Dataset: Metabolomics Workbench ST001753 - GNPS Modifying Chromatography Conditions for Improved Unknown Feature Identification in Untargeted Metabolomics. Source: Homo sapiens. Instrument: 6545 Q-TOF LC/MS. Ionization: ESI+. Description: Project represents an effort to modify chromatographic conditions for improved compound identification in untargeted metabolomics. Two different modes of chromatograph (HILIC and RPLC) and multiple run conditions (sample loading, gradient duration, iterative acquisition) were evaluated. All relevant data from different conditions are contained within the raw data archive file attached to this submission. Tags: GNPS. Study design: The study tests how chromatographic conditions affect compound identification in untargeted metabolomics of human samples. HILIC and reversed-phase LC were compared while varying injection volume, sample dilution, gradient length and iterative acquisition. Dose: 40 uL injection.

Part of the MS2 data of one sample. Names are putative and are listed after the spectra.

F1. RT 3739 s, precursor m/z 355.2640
(81.070) 8 [C6H9+]
(83.085) 3 [C6H11+]
(93.069) 4 [C7H9+]
(95.085) 6 [C7H11+]
(105.070) 6 [C8H9+]
(107.086) 7 [C8H11+]
(109.101) 3 [C8H13+]
(119.085) 5 [C9H11+]
(121.101) 4 [C9H13+]
(131.085) 3 [C10H11+]
(133.101) 7 [C10H13+]
(135.116) 4 [C10H15+]
(145.101) 8 [C11H13+]
(147.117) 8 [C11H15+]
(159.117) 11 [C12H15+]
(161.133) 5 [C12H17+]
(173.133) 4 [C13H17+]
(175.148) 3 [C13H19+]
(185.132) 5 [C14H17+]
(199.148) 7 [C15H19+]
(209.133) 3
(211.148) 4 [C16H19+]
(213.164) 13 [C16H21+]
(215.179) 4 [C16H23+]
(227.143) 5 [C16H19O+]
(227.179) 6 [C17H23+]
(241.195) 5 [C18H25+]
(245.153) 9 [C16H21O2+]
(247.169) 4 [C16H23O2+]
(254.202) 5 [C19H26+•]
(259.169) 4 [C17H23O2+ (C7H12 lost)]
(261.184) 6 [C17H25O2+ (C7H10 lost)]
(273.185) 4 [C18H25O2+ (C6H10 lost)]
(319.241) 4 [C24H31+ (2 H2O lost)]
(337.252) 5 [C24H33O+ (H2O lost)]
(355.263) 100 [C24H35O2+ precursor]
F2. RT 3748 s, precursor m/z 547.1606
(228.075) 1
(245.081) 1
(255.060) 1
(256.071) 2
(274.083) 12 [C15H14O5+•]
(483.144) 1
(485.161) 2 [C29H25O7+ (CH2O3 lost)]
(498.131) 1
(501.153) 1 [C29H25O8+ (CH2O2 lost)]
(502.157) 1
(511.138) 2 [C30H23O8+ (2 H2O lost)]
(529.147) 25 [C30H25O9+ (H2O lost)]
(529.203) 5
(530.151) 5
(530.212) 1
(547.159) 100 [C30H27O10+ precursor]
F3. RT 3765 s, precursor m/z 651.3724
(45.032) 1
(101.060) 1
(184.075) 1
(425.176) 1
(457.325) 2
(475.338) 56 [C27H48NaO5+]
(476.341) 7
(651.369) 100 [C33H56NaO11+ precursor]

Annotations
F1 (355.2640): Ion formula C24H35O2+; adduct and structure open. Class: Steroids and steroid derivatives.
F2 (547.1606): Likely formula C30H26O10 ([M+H]+, ion C30H27O10+). Class: Naphthopyrans.
Chance of each structure for C30H26O10 [M+H]+: Chaetochromin, CC1Oc2cc3c(-c4c(O)cc(O)c5c(O)c6c(cc45)OC(C)C(C)C6=O)c(O)cc(O)c3c(O)c2C(=O)C1C (30%); Vioxanthin, COc1cc2cc3c(c(O)c2c(O)c1-c1c(OC)cc2cc4c(c(O)c2c1O)C(=O)OC(C)C4)C(=O)OC(C)C3 (21%); Pigmentosin A, COc1cc(O)c2c(O)c3c(cc2c1-c1c(OC)cc(O)c2c(O)c4c(cc12)CC(C)OC4=O)CC(C)OC3=O (19%); CC1(O)CC(=O)c2c(cc3c(-c4c(O)cc(O)c5c(O)c6c(cc45)CC(C)(O)CC6=O)c(O)cc(O)c3c2O)C1 (4%); not listed (26%)
F3 (651.3724): Likely formula C33H56O11 ([M+Na]+, ion C33H56NaO11+). Class: Steroids and steroid derivatives. Another ion of the same compound would help confirm this.
